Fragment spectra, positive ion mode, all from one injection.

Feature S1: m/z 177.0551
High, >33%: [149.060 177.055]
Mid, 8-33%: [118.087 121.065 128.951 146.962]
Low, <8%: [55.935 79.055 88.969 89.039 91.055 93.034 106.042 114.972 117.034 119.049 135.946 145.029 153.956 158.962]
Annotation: Composition C10H9O3+; not identified further. (p = 1.00). Observed at 10.7 min.
Peak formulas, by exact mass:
93.034: C6H5O+ (loss of C4H4O2)
119.049: C8H7O+ (loss of C2H2O2)
121.065: C8H9O+ (loss of C2O2)
145.029: C9H5O2+ (loss of CH4O)
149.060: C9H9O2+ (loss of CO)
177.055: C10H9O3+ precursor

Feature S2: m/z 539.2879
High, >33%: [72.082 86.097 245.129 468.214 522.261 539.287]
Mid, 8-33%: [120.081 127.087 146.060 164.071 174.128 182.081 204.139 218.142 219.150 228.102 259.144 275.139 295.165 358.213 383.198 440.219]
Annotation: C29H39N4O6+; most likely C29H38N4O6 as [M+H]+. No structure assigned. (p = 0.98). Observed at 10.5 min.
Peak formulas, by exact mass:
72.082: C4H10N+
86.097: C5H12N+
120.081: C8H10N+
127.087: C6H11N2O+
146.060: C9H8NO+
164.071: C9H10NO2+
174.128: C12H16N+
182.081: C9H12NO3+
204.139: C13H18NO+
218.142: C13H18N2O+•
219.150: C13H19N2O+
228.102: C14H14NO2+
245.129: C14H17N2O2+
259.144: C15H19N2O2+
275.139: C15H19N2O3+
295.165: C15H23N2O4+
358.213: C20H28N3O3+
383.198: C22H27N2O4+
440.219: C24H30N3O5+ (loss of C5H9NO)
468.214: C25H30N3O6+ (loss of C4H9N)
522.261: C29H36N3O6+ (loss of NH3)
539.287: C29H39N4O6+ precursor
Candidates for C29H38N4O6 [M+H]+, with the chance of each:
CCC(C)C1NC(=O)C(NC(=O)C(N)C(C)C)C(c2ccccc2)Oc2ccc(cc2)CC(C(=O)O)NC1=O (in silico), p=0.10
CC(C)CC1NC(=O)C(NC(=O)C(N)C(C)C)C(c2ccccc2)Oc2ccc(cc2)CC(C(=O)O)NC1=O (in silico), p=0.03
other, p=0.87

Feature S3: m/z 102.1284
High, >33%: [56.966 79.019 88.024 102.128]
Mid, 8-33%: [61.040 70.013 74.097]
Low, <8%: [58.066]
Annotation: No confident match or formula. Observed at 10.3 min.

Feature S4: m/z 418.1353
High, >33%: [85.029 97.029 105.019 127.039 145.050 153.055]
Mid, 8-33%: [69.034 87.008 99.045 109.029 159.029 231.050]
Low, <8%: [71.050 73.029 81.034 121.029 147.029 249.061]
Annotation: C17H24NO11+; most likely C17H20O11 as [M+NH4]+. No structure assigned. Likely class: Organooxygen compounds. (p = 0.98). Observed at 10.5 min.
Peak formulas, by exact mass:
69.034: C4H5O+
73.029: C3H5O2+
81.034: C5H5O+
85.029: C4H5O2+
87.008: C3H3O3+
97.029: C5H5O2+
99.045: C5H7O2+
105.019: C3H5O4+
109.029: C6H5O2+
121.029: C7H5O2+
127.039: C6H7O3+
145.050: C6H9O4+
153.055: C8H9O3+
159.029: C6H7O5+
231.050: C9H11O7+
Candidates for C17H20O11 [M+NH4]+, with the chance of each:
COC(=O)c1ccccc1OC1OC(COC(=O)CC(=O)O)C(O)C(O)C1O (in silico), p=0.11
other, p=0.89

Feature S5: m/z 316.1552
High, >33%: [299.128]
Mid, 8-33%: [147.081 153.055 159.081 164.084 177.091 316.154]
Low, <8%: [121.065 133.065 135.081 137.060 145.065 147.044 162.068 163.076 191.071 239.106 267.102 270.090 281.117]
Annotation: Composition C18H22NO4+; not identified further. (p = 0.98). Observed at 10.1 min.
Peak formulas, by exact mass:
121.065: C8H9O+
133.065: C9H9O+
135.081: C9H11O+
145.065: C10H9O+
147.044: C9H7O2+
147.081: C10H11O+
153.055: C8H9O3+
159.081: C11H11O+
164.084: C10H12O2+•
177.091: C11H13O2+
191.071: C11H11O3+
267.102: C17H15O3+ (loss of CH7NO)
281.117: C18H17O3+ (loss of H2O + NH3)
299.128: C18H19O4+ (loss of NH3)
316.154: C18H22NO4+ precursor

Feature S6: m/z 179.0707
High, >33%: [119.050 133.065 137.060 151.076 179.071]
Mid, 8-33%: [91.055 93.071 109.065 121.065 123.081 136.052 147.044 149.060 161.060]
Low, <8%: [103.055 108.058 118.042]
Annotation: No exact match. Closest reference: 7,8-dihydroxy-3,5,7-trimethyl-8H-isochromen-6-one, CC1=CC2=C(C)C(=O)C(C)(O)C(O)C2=CO1 ([M+H-H2O]+ 205.0859), shifted by -26.0157 (-C2H2). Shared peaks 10, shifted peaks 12. Ion formula C10H11O3+. Treat the relationship as a lead only. Observed at 11.9 min.
Peak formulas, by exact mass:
91.055: C7H7+ (loss of C3H4O3)
93.071: C7H9+ (loss of C3H2O3)
103.055: C8H7+ (loss of C2H4O3)
109.065: C7H9O+ (loss of C3H2O2)
119.050: C8H7O+ (loss of C2H4O2)
121.065: C8H9O+ (loss of C2H2O2)
123.081: C8H11O+ (loss of C2O2)
133.065: C9H9O+ (loss of CH2O2)
136.052: C8H8O2+•
137.060: C8H9O2+ (loss of C2H2O)
147.044: C9H7O2+ (loss of CH4O)
149.060: C9H9O2+ (loss of CH2O)
151.076: C9H11O2+ (loss of CO)
161.060: C10H9O2+ (loss of H2O)
179.071: C10H11O3+ precursor

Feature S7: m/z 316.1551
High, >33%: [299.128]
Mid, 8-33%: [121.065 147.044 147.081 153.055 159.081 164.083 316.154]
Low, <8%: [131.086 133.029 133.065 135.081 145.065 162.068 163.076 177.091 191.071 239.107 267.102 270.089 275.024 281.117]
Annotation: Composition C18H22NO4+; not identified further. (p = 0.98). Observed at 10.9 min.
Peak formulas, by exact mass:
121.065: C8H9O+
133.065: C9H9O+
135.081: C9H11O+
145.065: C10H9O+
147.044: C9H7O2+
147.081: C10H11O+
153.055: C8H9O3+
159.081: C11H11O+
163.076: C10H11O2+
164.083: C10H12O2+•
177.091: C11H13O2+
191.071: C11H11O3+
267.102: C17H15O3+ (loss of CH7NO)
299.128: C18H19O4+ (loss of NH3)
316.154: C18H22NO4+ precursor

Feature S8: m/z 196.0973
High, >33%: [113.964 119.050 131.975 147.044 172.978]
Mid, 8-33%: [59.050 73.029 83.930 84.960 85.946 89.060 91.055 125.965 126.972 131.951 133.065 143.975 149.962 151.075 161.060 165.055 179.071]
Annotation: Composition C10H14NO3+; not identified further. (p = 1.00). Observed at 10.5 min.
Peak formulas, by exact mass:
59.050: C3H7O+
73.029: C3H5O2+
89.060: C4H9O2+
91.055: C7H7+
119.050: C8H7O+ (loss of C2H7NO2)
133.065: C9H9O+ (loss of CH5NO2)
147.044: C9H7O2+ (loss of CH7NO)
151.075: C9H11O2+ (loss of CH3NO)
161.060: C10H9O2+ (loss of H2O + NH3)
165.055: C9H9O3+ (loss of CH5N)
179.071: C10H11O3+ (loss of NH3)

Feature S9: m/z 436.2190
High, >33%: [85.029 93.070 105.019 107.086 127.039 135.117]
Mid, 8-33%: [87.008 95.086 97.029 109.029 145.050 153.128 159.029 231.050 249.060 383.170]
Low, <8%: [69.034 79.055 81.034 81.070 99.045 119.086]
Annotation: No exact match. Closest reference: 2-(hydroxymethyl)-6-[4-(hydroxymethyl)-1-propan-2-ylcyclohex-3-en-1-yl]oxyoxane-3,4,5-triol, CC(C)C1(OC2OC(CO)C(O)C(O)C2O)CC=C(CO)CC1 ([M+NH4]+ 350.2173), shifted by +86.0004 (+C3H2O3). 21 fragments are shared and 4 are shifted. Ion C19H34NO10+, neutral C19H30O10. The formula is firmer than the structure. Observed at 10.5 min.
Peak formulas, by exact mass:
69.034: C4H5O+
79.055: C6H7+
81.034: C5H5O+
81.070: C6H9+
85.029: C4H5O2+
93.070: C7H9+
95.086: C7H11+
97.029: C5H5O2+
107.086: C8H11+
109.029: C6H5O2+
119.086: C9H11+
127.039: C6H7O3+
135.117: C10H15+
145.050: C6H9O4+
153.128: C10H17O+
159.029: C6H7O5+
231.050: C9H11O7+
249.060: C9H13O8+
383.170: C19H27O8+ (loss of 2 H2O + NH3)

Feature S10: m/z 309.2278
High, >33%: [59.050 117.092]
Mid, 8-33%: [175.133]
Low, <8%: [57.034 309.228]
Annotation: C15H33O6+; most likely C15H32O6 as [M+H]+. No structure assigned. Likely class: Organooxygen compounds. (p = 0.99). Observed at 12.0 min.
Peak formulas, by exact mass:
57.034: C3H5O+
59.050: C3H7O+
117.092: C6H13O2+
175.133: C9H19O3+
309.228: C15H33O6+ precursor
Candidates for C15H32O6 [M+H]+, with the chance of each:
PPG (5), CC(O)COC(C)COC(C)COC(C)COC(C)CO, p=0.28
CC(O)COCC(C)OC(C)COCC(C)OC(C)CO, p=0.08
CC(O)COC(C)COCC(C)OCC(C)OCC(C)O, p=0.04
OCCCOCCCOCCCOCCCOCCCO, p=0.03
other, p=0.57

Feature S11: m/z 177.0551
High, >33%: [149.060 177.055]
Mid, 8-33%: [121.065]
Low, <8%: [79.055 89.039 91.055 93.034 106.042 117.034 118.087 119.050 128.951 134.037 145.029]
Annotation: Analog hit: 4-Methylcoumarin | Cc1cc(=O)oc2ccccc12 | [M+H]+ | delta +15.9949 | +O. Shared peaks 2, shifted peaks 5. Formula C10H8O3, [M+H]+. Most simply an extra oxygen (hydroxylated or oxidized form), position undetermined. The link is tentative. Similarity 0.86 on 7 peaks. Observed at 11.8 min.
Peak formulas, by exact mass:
79.055: C6H7+ (loss of C4H2O3)
91.055: C7H7+ (loss of C3H2O3)
119.050: C8H7O+ (loss of C2H2O2)
121.065: C8H9O+ (loss of C2O2)
149.060: C9H9O2+ (loss of CO)
177.055: C10H9O3+ precursor

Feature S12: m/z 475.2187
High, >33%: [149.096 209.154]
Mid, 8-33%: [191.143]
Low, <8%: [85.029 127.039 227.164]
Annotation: Composition C22H35O11+; not identified further. (p = 0.92). Observed at 11.4 min.
Peak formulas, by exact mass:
149.096: C10H13O+
191.143: C13H19O+
209.154: C13H21O2+
227.164: C13H23O3+

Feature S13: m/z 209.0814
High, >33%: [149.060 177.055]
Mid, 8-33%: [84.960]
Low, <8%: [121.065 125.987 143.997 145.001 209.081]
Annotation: Composition C11H13O4+; not identified further. (p = 1.00). Observed at 11.5 min.
Peak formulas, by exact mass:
121.065: C8H9O+ (loss of C3H4O3)
149.060: C9H9O2+ (loss of C2H4O2)
177.055: C10H9O3+ (loss of CH4O)
209.081: C11H13O4+ precursor

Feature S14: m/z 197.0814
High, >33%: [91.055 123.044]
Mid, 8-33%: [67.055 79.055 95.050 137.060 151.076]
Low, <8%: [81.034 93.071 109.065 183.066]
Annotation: Composition C10H13O4+; not identified further. (p = 1.00). Observed at 10.7 min.
Peak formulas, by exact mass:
67.055: C5H7+
79.055: C6H7+
81.034: C5H5O+
91.055: C7H7+
93.071: C7H9+
95.050: C6H7O+
123.044: C7H7O2+ (loss of C3H6O2)
137.060: C8H9O2+ (loss of C2H4O2)
151.076: C9H11O2+ (loss of CH2O2)
183.066: C9H11O4+ (loss of CH2)

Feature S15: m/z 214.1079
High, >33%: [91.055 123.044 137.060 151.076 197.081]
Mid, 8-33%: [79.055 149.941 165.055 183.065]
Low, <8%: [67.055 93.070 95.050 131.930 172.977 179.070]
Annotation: Composition C10H16NO4+; not identified further. (p = 1.00). Observed at 10.7 min.
Peak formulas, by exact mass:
79.055: C6H7+
91.055: C7H7+
93.070: C7H9+
95.050: C6H7O+
123.044: C7H7O2+ (loss of C3H9NO2)
137.060: C8H9O2+ (loss of C2H7NO2)
151.076: C9H11O2+ (loss of CH5NO2)
165.055: C9H9O3+ (loss of CH7NO)
183.065: C9H11O4+ (loss of CH5N)
197.081: C10H13O4+ (loss of NH3)

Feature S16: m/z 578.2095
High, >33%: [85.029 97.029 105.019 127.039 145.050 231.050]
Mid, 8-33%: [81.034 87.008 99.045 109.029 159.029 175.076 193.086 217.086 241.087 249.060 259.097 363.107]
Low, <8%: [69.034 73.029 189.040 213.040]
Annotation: C24H36NO15+; most likely C24H32O15 as [M+NH4]+. No structure assigned. (p = 0.99). Observed at 10.2 min.
Peak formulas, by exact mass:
69.034: C4H5O+
73.029: C3H5O2+
81.034: C5H5O+
85.029: C4H5O2+
87.008: C3H3O3+
97.029: C5H5O2+
99.045: C5H7O2+
105.019: C3H5O4+
109.029: C6H5O2+
127.039: C6H7O3+
145.050: C6H9O4+
159.029: C6H7O5+
175.076: C11H11O2+
189.040: C7H9O6+
193.086: C11H13O3+
213.040: C9H9O6+
217.086: C13H13O3+
231.050: C9H11O7+
241.087: C15H13O3+
249.060: C9H13O8+
259.097: C15H15O4+

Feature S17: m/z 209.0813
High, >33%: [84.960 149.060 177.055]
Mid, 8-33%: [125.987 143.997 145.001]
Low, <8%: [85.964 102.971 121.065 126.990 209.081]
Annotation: Composition C11H13O4+; not identified further. (p = 1.00). Observed at 10.5 min.
Peak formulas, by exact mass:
121.065: C8H9O+ (loss of C3H4O3)
149.060: C9H9O2+ (loss of C2H4O2)
177.055: C10H9O3+ (loss of CH4O)
209.081: C11H13O4+ precursor

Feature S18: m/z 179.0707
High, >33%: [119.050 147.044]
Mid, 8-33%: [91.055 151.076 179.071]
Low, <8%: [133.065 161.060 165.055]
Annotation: Composition C10H11O3+; not identified further. (p = 1.00). Observed at 10.8 min.
Peak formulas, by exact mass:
91.055: C7H7+ (loss of C3H4O3)
119.050: C8H7O+ (loss of C2H4O2)
133.065: C9H9O+ (loss of CH2O2)
147.044: C9H7O2+ (loss of CH4O)
151.076: C9H11O2+ (loss of CO)
161.060: C10H9O2+ (loss of H2O)
165.055: C9H9O3+ (loss of CH2)
179.071: C10H11O3+ precursor

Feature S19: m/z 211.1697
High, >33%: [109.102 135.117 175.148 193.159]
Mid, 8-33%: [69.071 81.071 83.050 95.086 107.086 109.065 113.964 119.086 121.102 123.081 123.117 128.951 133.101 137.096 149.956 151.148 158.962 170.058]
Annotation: Composition C13H23O2+; not identified further. May be an in-source fragment. (p = 1.00). Observed at 11.5 min.
Peak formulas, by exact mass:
69.071: C5H9+
81.071: C6H9+
83.050: C5H7O+
95.086: C7H11+
107.086: C8H11+
109.065: C7H9O+
109.102: C8H13+
121.102: C9H13+ (loss of C4H10O2)
123.081: C8H11O+ (loss of C5H12O)
123.117: C9H15+ (loss of C4H8O2)
133.101: C10H13+ (loss of C3H10O2)
135.117: C10H15+ (loss of C3H8O2)
137.096: C9H13O+ (loss of C4H10O)
151.148: C11H19+ (loss of C2H4O2)
175.148: C13H19+ (loss of 2 H2O)
193.159: C13H21O+ (loss of H2O)

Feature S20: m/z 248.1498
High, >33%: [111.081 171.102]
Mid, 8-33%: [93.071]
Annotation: C11H22NO5+; most likely C11H18O5 as [M+NH4]+. No structure assigned. Likely class: Carboxylic acids and derivatives. (p = 0.99). Observed at 11.3 min.
Peak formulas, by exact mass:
93.071: C7H9+
111.081: C7H11O+
171.102: C9H15O3+ (loss of C2H7NO2)
Candidates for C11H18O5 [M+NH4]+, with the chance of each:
[(2S,3R,6S)-3-acetyloxy-6-methyloxan-2-yl]methyl acetate, CC(=O)OCC1OC(C)CCC1OC(C)=O, p=0.06
CC(=O)OC1CC(C)OC(C)C1OC(C)=O (in silico), p=0.03
[(2S,4R)-4-acetyloxy-6-methyloxan-2-yl]methyl acetate, CC(=O)OCC1CC(OC(C)=O)CC(C)O1, p=0.03
other, p=0.88

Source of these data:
Sample origin: Piper betle
Mass spectrometer: Q Exactive
Material: stem
Study: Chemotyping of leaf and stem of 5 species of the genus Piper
